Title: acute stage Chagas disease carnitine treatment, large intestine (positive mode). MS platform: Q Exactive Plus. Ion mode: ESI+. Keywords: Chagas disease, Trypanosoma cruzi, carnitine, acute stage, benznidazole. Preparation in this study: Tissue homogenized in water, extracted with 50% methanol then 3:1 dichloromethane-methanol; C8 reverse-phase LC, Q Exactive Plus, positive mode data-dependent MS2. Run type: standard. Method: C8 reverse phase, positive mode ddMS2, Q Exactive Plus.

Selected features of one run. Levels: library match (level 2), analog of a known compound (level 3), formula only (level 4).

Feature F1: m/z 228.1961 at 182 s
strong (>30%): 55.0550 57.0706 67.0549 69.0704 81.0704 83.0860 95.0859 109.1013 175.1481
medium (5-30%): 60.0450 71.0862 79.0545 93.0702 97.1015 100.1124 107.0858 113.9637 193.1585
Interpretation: Composition C13H26NO2+; not identified further. Confidence 1.00.
Assigned peaks: 55.0550: C4H7+ loss of C9H19NO2; 57.0706: C4H9+ loss of C9H17NO2; 67.0549: C5H7+ loss of C8H19NO2; 69.0704: C5H9+ loss of C8H17NO2; 71.0862: C5H11+ loss of C8H15NO2; 79.0545: C6H7+ loss of C7H19NO2; 81.0704: C6H9+ loss of C7H17NO2; 83.0860: C6H11+ loss of C7H15NO2; 93.0702: C7H9+ loss of C6H17NO2; 95.0859: C7H11+ loss of C6H15NO2; 97.1015: C7H13+ loss of C6H13NO2; 107.0858: C8H11+ loss of C5H15NO2; 109.1013: C8H13+ loss of C5H13NO2; 175.1481: C13H19+ loss of 2 H2O + NH3; 193.1585: C13H21O+ loss of H2O + NH3

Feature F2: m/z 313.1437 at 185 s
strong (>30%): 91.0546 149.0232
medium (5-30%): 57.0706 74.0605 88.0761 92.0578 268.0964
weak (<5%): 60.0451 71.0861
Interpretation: [M+H]+ of C19H20O4: Benzyl butyl phthalate, CCCCOC(=O)c1ccccc1C(=O)OCc1ccccc1, or an isomer much like it. Confidence 0.91.
Possible structures for C19H20O4 [M+H]+ (probability): Benzyl butyl phthalate, CCCCOC(=O)c1ccccc1C(=O)OCc1ccccc1, p=0.91; something else, p=0.09
Assigned peaks: 57.0706: C4H9+; 71.0861: C5H11+; 91.0546: C7H7+; 149.0232: C8H5O3+ loss of C11H16O

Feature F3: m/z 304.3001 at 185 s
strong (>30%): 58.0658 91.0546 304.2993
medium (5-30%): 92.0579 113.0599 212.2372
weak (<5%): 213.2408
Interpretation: [M]+ of C21H38N: Benzododecinium, CCCCCCCCCCCC[N+](C)(C)Cc1ccccc1, or an isomer much like it. Class: Benzene and substituted derivatives. Confidence 0.95.
Possible structures for C21H38N [M]+ (probability): Benzododecinium, CCCCCCCCCCCC[N+](C)(C)Cc1ccccc1, p=0.48; something else, p=0.52
Assigned peaks: 58.0658: C3H8N+; 91.0546: C7H7+; 212.2372: C14H30N+ loss of C7H8; 304.2993: precursor

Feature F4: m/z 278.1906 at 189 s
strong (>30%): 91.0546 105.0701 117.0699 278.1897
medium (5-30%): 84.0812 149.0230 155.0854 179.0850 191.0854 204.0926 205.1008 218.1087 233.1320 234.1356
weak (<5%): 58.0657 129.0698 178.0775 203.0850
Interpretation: Composition C20H24N+; not identified further. Class: Dibenzocycloheptenes. Confidence 1.00.
Assigned peaks: 58.0657: C3H8N+; 84.0812: C5H10N+ loss of C15H14; 91.0546: C7H7+ loss of C13H17N; 105.0701: C8H9+ loss of C12H15N; 117.0699: C9H9+ loss of C11H15N; 129.0698: C10H9+ loss of C10H15N; 155.0854: C12H11+ loss of C8H13N; 179.0850: C14H11+ loss of C6H13N; 191.0854: C15H11+ loss of C5H13N; 205.1008: C16H13+ loss of C4H11N; 218.1087: C17H14+•; 233.1320: C18H17+ loss of C2H7N; 278.1897: precursor

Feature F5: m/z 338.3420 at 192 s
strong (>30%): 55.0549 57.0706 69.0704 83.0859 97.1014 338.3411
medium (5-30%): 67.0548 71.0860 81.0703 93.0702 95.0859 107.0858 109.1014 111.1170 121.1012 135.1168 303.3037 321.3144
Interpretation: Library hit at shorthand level: FA 22:1 amide | C22H43NO | [M+H]+.
Assigned peaks: 55.0549: C4H7+; 57.0706: C4H9+; 67.0548: C5H7+; 69.0704: C5H9+; 71.0860: C5H11+; 81.0703: C6H9+; 83.0859: C6H11+; 93.0702: C7H9+; 95.0859: C7H11+; 97.1014: C7H13+; 107.0858: C8H11+; 109.1014: C8H13+; 111.1170: C8H15+; 121.1012: C9H13+; 135.1168: C10H15+; 338.3411: precursor

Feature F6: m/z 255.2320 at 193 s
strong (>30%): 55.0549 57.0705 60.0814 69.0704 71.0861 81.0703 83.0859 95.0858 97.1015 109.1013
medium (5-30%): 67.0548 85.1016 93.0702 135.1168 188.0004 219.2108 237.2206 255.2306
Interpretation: Composition C16H31O2+; not identified further. Class: Fatty Acyls. Confidence 1.00.
Assigned peaks: 55.0549: C4H7+; 57.0705: C4H9+ loss of C12H22O2; 67.0548: C5H7+ loss of C11H24O2; 69.0704: C5H9+ loss of C11H22O2; 71.0861: C5H11+ loss of C11H20O2; 81.0703: C6H9+ loss of C10H22O2; 83.0859: C6H11+ loss of C10H20O2; 85.1016: C6H13+ loss of C10H18O2; 93.0702: C7H9+ loss of C9H22O2; 95.0858: C7H11+ loss of C9H20O2; 97.1015: C7H13+ loss of C9H18O2; 109.1013: C8H13+ loss of C8H18O2; 135.1168: C10H15+ loss of C6H16O2; 219.2108: C16H27+ loss of 2 H2O; 255.2306: precursor

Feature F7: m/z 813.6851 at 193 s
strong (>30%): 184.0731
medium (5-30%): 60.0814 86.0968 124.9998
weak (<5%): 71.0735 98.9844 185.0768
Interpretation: [M+H]+ of SM 42:2;O2, C47H93N2O6P (rule-based lipid annotation). Sum composition; the individual chains are not resolved.
Assigned peaks: 60.0814: C3H10N+; 86.0968: C5H12N+; 124.9998: C2H6O4P+; 184.0731: C5H15NO4P+

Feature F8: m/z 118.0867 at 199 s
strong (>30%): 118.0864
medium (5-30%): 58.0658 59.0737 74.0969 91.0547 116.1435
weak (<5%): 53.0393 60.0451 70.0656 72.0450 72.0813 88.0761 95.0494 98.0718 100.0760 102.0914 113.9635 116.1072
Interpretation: Composition C5H12NO2+; not identified further. Confidence 1.00.
Assigned peaks: 53.0393: C4H5+ loss of CH7NO2; 58.0658: C3H8N+ loss of C2H4O2; 60.0451: C2H6NO+ loss of C3H6O; 70.0656: C4H8N+ loss of CH4O2; 72.0450: C3H6NO+ loss of C2H6O; 72.0813: C4H10N+ loss of CH2O2; 74.0969: C4H12N+ loss of CO2; 88.0761: C4H10NO+ loss of CH2O; 100.0760: C5H10NO+ loss of H2O; 118.0864: precursor

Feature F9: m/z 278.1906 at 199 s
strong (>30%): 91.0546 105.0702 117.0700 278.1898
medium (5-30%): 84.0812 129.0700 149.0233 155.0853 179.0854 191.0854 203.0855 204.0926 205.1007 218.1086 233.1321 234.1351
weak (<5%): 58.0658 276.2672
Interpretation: Composition C20H24N+; not identified further. Confidence 1.00.
Assigned peaks: 58.0658: C3H8N+; 84.0812: C5H10N+ loss of C15H14; 91.0546: C7H7+ loss of C13H17N; 105.0702: C8H9+ loss of C12H15N; 117.0700: C9H9+ loss of C11H15N; 129.0700: C10H9+ loss of C10H15N; 155.0853: C12H11+ loss of C8H13N; 179.0854: C14H11+ loss of C6H13N; 191.0854: C15H11+ loss of C5H13N; 205.1007: C16H13+ loss of C4H11N; 218.1086: C17H14+•; 233.1321: C18H17+ loss of C2H7N; 278.1898: precursor

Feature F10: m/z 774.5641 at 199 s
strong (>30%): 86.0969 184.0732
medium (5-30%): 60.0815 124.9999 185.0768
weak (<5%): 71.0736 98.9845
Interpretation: Composition C42H81NO9P+; not identified further. Confidence 0.95.
Assigned peaks: 60.0815: C3H10N+; 86.0969: C5H12N+; 124.9999: C2H6O4P+; 184.0732: C5H15NO4P+

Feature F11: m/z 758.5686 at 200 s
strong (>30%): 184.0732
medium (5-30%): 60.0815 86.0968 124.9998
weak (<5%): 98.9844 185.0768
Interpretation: [M+H]+ of PC 34:2, C42H80NO8P (rule-based lipid annotation).
Assigned peaks: 60.0815: C3H10N+; 86.0968: C5H12N+; 124.9998: C2H6O4P+; 184.0732: C5H15NO4P+

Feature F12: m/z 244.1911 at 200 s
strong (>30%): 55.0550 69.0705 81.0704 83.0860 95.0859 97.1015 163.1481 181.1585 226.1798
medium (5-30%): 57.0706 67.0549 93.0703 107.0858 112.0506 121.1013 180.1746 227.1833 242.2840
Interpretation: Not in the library, but it fragments like Brassylic acid (O=C(O)CCCCCCCCCCCC(=O)O) offset by -0.9840 = +HN -O. So [M+H]+ of C13H25NO3. Suggests O replaced by NH (such as acid to amide). The link is tentative.
Assigned peaks: 55.0550: C4H7+ loss of C9H19NO3; 57.0706: C4H9+ loss of C9H17NO3; 67.0549: C5H7+ loss of C8H19NO3; 69.0705: C5H9+ loss of C8H17NO3; 81.0704: C6H9+ loss of C7H17NO3; 83.0860: C6H11+ loss of C7H15NO3; 93.0703: C7H9+ loss of C6H17NO3; 95.0859: C7H11+ loss of C6H15NO3; 97.1015: C7H13+ loss of C6H13NO3; 107.0858: C8H11+ loss of C5H15NO3; 121.1013: C9H13+ loss of C4H13NO3; 163.1481: C12H19+ loss of CH7NO3; 180.1746: C12H22N+ loss of CH2O2 + H2O; 181.1585: C12H21O+ loss of CH5NO2; 226.1798: C13H24NO2+ loss of H2O

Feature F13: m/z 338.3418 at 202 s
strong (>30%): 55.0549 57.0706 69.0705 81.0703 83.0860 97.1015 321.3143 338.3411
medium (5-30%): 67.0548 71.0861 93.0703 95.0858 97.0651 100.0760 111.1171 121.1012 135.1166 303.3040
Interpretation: [M+H]+ of FA 22:1 amide, C22H43NO; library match, given at the level the spectrum supports.
Assigned peaks: 55.0549: C4H7+; 57.0706: C4H9+; 67.0548: C5H7+; 69.0705: C5H9+; 71.0861: C5H11+; 81.0703: C6H9+; 83.0860: C6H11+; 93.0703: C7H9+; 95.0858: C7H11+; 97.0651: C6H9O+; 97.1015: C7H13+; 100.0760: C5H10NO+; 111.1171: C8H15+; 121.1012: C9H13+; 135.1166: C10H15+; 303.3040: C22H39+ loss of H2O + NH3; 338.3411: precursor

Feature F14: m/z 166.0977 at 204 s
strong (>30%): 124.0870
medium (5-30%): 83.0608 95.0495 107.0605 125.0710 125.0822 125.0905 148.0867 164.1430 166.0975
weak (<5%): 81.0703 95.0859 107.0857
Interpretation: Ion C8H12N3O+, likely [M+H]+ of C8H11N3O; structure open. Confidence 0.85.
Possible structures for C8H11N3O [M+H]+ (probability): N-(2,5-dimethylpyrimidin-4-yl)acetamide, CC(=O)Nc1nc(C)ncc1C (in silico), p=0.09; CC(=O)Nc1cnc(C)nc1C (in silico), p=0.04; CC(=O)Nc1nc(C)cnc1C (in silico), p=0.04; something else, p=0.83
Assigned peaks: 83.0608: C4H7N2+ loss of C4H5NO; 95.0495: C6H7O+ loss of C2H5N3; 107.0605: C6H7N2+ loss of C2H5NO; 124.0870: C6H10N3+ loss of C2H2O; 125.0710: C6H9N2O+ loss of C2H3N; 148.0867: C8H10N3+ loss of H2O; 166.0975: precursor

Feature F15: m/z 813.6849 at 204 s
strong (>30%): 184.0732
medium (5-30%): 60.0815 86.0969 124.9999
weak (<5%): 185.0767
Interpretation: Fragments are those of a sphingomyelin. Mass fits SM 42:2;O2, C47H93N2O6P, as [M+H]+. Only the total of carbons and double bonds is known.
Assigned peaks: 60.0815: C3H10N+; 86.0969: C5H12N+; 124.9999: C2H6O4P+; 184.0732: C5H15NO4P+

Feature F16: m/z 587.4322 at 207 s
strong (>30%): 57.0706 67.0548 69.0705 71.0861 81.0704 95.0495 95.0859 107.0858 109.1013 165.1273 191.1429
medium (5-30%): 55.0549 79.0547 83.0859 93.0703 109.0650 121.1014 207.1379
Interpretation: Composition C36H59O6+; not identified further. Confidence 0.92.
Assigned peaks: 55.0549: C4H7+; 57.0706: C4H9+; 67.0548: C5H7+; 69.0705: C5H9+; 71.0861: C5H11+; 79.0547: C6H7+; 81.0704: C6H9+; 83.0859: C6H11+; 93.0703: C7H9+; 95.0495: C6H7O+; 95.0859: C7H11+; 107.0858: C8H11+; 109.0650: C7H9O+; 109.1013: C8H13+; 121.1014: C9H13+; 165.1273: C11H17O+; 191.1429: C13H19O+; 207.1379: C13H19O2+

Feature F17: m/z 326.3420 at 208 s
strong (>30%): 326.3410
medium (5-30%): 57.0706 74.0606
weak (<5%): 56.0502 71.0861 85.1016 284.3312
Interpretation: Ion C21H44NO+, likely [M+H]+ of C21H43NO; structure open. Confidence 0.94.
Possible structures for C21H43NO [M+H]+ (probability): N-methyl-N-octadecylacetamide, CCCCCCCCCCCCCCCCCCN(C)C(C)=O, p=0.48; something else, p=0.52
Assigned peaks: 56.0502: C3H6N+; 57.0706: C4H9+; 71.0861: C5H11+; 74.0606: C3H8NO+; 85.1016: C6H13+; 284.3312: C19H42N+ loss of C2H2O; 326.3410: precursor

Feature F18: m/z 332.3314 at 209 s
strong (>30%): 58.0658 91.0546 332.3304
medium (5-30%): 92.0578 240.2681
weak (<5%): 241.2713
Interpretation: Composition C23H42N+; not identified further. Class: Benzene and substituted derivatives. Confidence 1.00.
Assigned peaks: 58.0658: C3H8N+; 91.0546: C7H7+; 240.2681: C16H34N+ loss of C7H8; 332.3304: precursor

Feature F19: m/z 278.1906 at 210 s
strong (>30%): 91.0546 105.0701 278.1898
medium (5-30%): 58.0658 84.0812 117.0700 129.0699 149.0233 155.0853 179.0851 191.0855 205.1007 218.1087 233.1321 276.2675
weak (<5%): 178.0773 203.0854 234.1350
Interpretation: Composition C20H24N+; not identified further. Confidence 1.00.
Assigned peaks: 58.0658: C3H8N+; 84.0812: C5H10N+ loss of C15H14; 91.0546: C7H7+ loss of C13H17N; 105.0701: C8H9+ loss of C12H15N; 117.0700: C9H9+ loss of C11H15N; 129.0699: C10H9+ loss of C10H15N; 155.0853: C12H11+ loss of C8H13N; 179.0851: C14H11+ loss of C6H13N; 191.0855: C15H11+ loss of C5H13N; 205.1007: C16H13+ loss of C4H11N; 218.1087: C17H14+•; 233.1321: C18H17+ loss of C2H7N; 278.1898: precursor

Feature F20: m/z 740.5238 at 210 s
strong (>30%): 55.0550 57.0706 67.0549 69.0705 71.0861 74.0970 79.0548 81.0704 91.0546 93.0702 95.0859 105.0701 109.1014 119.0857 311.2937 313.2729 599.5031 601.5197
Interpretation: Composition C41H75NO8P+; not identified further. Confidence 0.99.
Assigned peaks: 55.0550: C4H7+; 57.0706: C4H9+; 67.0549: C5H7+; 69.0705: C5H9+; 71.0861: C5H11+; 74.0970: C4H12N+; 79.0548: C6H7+; 81.0704: C6H9+; 91.0546: C7H7+; 93.0702: C7H9+; 95.0859: C7H11+; 105.0701: C8H9+; 109.1014: C8H13+; 119.0857: C9H11+; 599.5031: C39H67O4+ loss of C2H8NO4P; 601.5197: C39H69O4+ loss of C2H6NO4P

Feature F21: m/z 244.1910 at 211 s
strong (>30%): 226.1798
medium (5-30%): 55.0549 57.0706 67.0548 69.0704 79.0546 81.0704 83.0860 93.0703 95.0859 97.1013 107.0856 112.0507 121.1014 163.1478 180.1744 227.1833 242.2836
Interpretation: Ion C13H26NO3+, likely [M+H]+ of C13H25NO3; structure open. Class: Fatty Acyls. Confidence 0.95.
Assigned peaks: 55.0549: C4H7+ loss of C9H19NO3; 57.0706: C4H9+ loss of C9H17NO3; 67.0548: C5H7+ loss of C8H19NO3; 69.0704: C5H9+ loss of C8H17NO3; 79.0546: C6H7+ loss of C7H19NO3; 81.0704: C6H9+ loss of C7H17NO3; 83.0860: C6H11+ loss of C7H15NO3; 93.0703: C7H9+ loss of C6H17NO3; 95.0859: C7H11+ loss of C6H15NO3; 97.1013: C7H13+ loss of C6H13NO3; 107.0856: C8H11+ loss of C5H15NO3; 121.1014: C9H13+ loss of C4H13NO3; 163.1478: C12H19+ loss of CH7NO3; 180.1744: C12H22N+ loss of CH2O2 + H2O; 226.1798: C13H24NO2+ loss of H2O

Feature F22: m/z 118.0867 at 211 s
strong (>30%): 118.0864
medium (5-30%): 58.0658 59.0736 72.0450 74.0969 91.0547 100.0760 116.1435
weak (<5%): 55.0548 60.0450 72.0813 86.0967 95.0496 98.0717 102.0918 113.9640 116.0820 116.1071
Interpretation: Composition C5H12NO2+; not identified further. Confidence 1.00.
Assigned peaks: 55.0548: C4H7+ loss of CH5NO2; 58.0658: C3H8N+ loss of C2H4O2; 60.0450: C2H6NO+ loss of C3H6O; 72.0450: C3H6NO+ loss of C2H6O; 72.0813: C4H10N+ loss of CH2O2; 74.0969: C4H12N+ loss of CO2; 100.0760: C5H10NO+ loss of H2O; 118.0864: precursor

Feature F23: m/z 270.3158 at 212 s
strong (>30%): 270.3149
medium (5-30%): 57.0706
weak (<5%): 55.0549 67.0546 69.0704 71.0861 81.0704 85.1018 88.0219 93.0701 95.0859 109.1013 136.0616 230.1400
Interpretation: Composition C18H40N+; not identified further. Confidence 1.00.
Assigned peaks: 55.0549: C4H7+; 57.0706: C4H9+; 69.0704: C5H9+; 71.0861: C5H11+ loss of C13H29N; 85.1018: C6H13+ loss of C12H27N; 270.3149: precursor

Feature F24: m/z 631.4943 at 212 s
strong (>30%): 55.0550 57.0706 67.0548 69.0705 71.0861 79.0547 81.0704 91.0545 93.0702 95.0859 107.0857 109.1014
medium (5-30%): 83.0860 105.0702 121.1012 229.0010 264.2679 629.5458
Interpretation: C39H67O6+ fits the precursor and fragments; [M+H]+ of C39H66O6. Structure not assigned.
Assigned peaks: 55.0550: C4H7+; 57.0706: C4H9+; 67.0548: C5H7+; 69.0705: C5H9+; 71.0861: C5H11+; 79.0547: C6H7+; 81.0704: C6H9+; 83.0860: C6H11+; 91.0545: C7H7+; 93.0702: C7H9+; 95.0859: C7H11+; 105.0702: C8H9+; 107.0857: C8H11+; 109.1014: C8H13+; 121.1012: C9H13+

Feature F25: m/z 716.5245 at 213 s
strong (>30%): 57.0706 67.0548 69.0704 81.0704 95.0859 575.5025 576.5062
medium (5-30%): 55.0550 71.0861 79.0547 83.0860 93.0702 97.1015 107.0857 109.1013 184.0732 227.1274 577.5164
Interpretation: Composition C39H75NO8P+; not identified further. Confidence 1.00.
Assigned peaks: 55.0550: C4H7+; 57.0706: C4H9+; 67.0548: C5H7+; 69.0704: C5H9+; 71.0861: C5H11+; 79.0547: C6H7+; 81.0704: C6H9+; 83.0860: C6H11+; 93.0702: C7H9+; 95.0859: C7H11+; 97.1015: C7H13+; 107.0857: C8H11+; 109.1013: C8H13+; 184.0732: C5H15NO4P+; 227.1274: C12H19O4+; 575.5025: C37H67O4+ loss of C2H8NO4P

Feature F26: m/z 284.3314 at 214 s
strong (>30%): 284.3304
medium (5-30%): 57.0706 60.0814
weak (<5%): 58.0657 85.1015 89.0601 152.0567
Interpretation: Ion C19H42N+, likely [M]+ of C19H42N; structure open. Class: Organonitrogen compounds. Confidence 0.98.
Possible structures for C19H42N [M]+ (probability): cetrimonium, CCCCCCCCCCCCCCCC[N+](C)(C)C, p=0.15; something else, p=0.85
Assigned peaks: 57.0706: C4H9+; 58.0657: C3H8N+; 60.0814: C3H10N+; 85.1015: C6H13+ loss of C13H29N; 284.3304: precursor

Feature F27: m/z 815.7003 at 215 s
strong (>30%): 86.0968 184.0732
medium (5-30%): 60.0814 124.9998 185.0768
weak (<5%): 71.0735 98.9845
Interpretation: Lipid: SM 42:1;O2 (C47H95N2O6P, [M+H]+).
Assigned peaks: 60.0814: C3H10N+; 86.0968: C5H12N+; 124.9998: C2H6O4P+; 184.0732: C5H15NO4P+

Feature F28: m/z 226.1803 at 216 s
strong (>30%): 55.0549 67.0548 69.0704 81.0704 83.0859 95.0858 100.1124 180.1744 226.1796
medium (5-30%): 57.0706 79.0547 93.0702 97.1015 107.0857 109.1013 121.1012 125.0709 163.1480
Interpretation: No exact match. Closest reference: FA 13:1;O2 ([M+H-H2O]+ 227.1642), shifted by -0.9840 (+HN -O). That gives C13H24NO2+. Probably O replaced by NH (such as acid to amide); the site is not known. The formula is firmer than the structure.
Assigned peaks: 55.0549: C4H7+ loss of C9H17NO2; 57.0706: C4H9+ loss of C9H15NO2; 67.0548: C5H7+ loss of C8H17NO2; 69.0704: C5H9+ loss of C8H15NO2; 79.0547: C6H7+ loss of C7H17NO2; 81.0704: C6H9+ loss of C7H15NO2; 83.0859: C6H11+ loss of C7H13NO2; 93.0702: C7H9+ loss of C6H15NO2; 95.0858: C7H11+ loss of C6H13NO2; 97.1015: C7H13+ loss of C6H11NO2; 107.0857: C8H11+ loss of C5H13NO2; 109.1013: C8H13+ loss of C5H11NO2; 121.1012: C9H13+ loss of C4H11NO2; 163.1480: C12H19+ loss of CH5NO2; 180.1744: C12H22N+ loss of CH2O2; 226.1796: precursor

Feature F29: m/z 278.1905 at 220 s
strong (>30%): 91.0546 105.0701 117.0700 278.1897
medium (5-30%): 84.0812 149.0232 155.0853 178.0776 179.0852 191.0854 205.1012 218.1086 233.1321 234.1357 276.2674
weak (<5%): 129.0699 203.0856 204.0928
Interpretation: Composition C20H24N+; not identified further. Confidence 1.00.
Assigned peaks: 84.0812: C5H10N+ loss of C15H14; 91.0546: C7H7+ loss of C13H17N; 105.0701: C8H9+ loss of C12H15N; 117.0700: C9H9+ loss of C11H15N; 129.0699: C10H9+ loss of C10H15N; 155.0853: C12H11+ loss of C8H13N; 178.0776: C14H10+•; 179.0852: C14H11+ loss of C6H13N; 191.0854: C15H11+ loss of C5H13N; 205.1012: C16H13+ loss of C4H11N; 218.1086: C17H14+•; 233.1321: C18H17+ loss of C2H7N; 278.1897: precursor
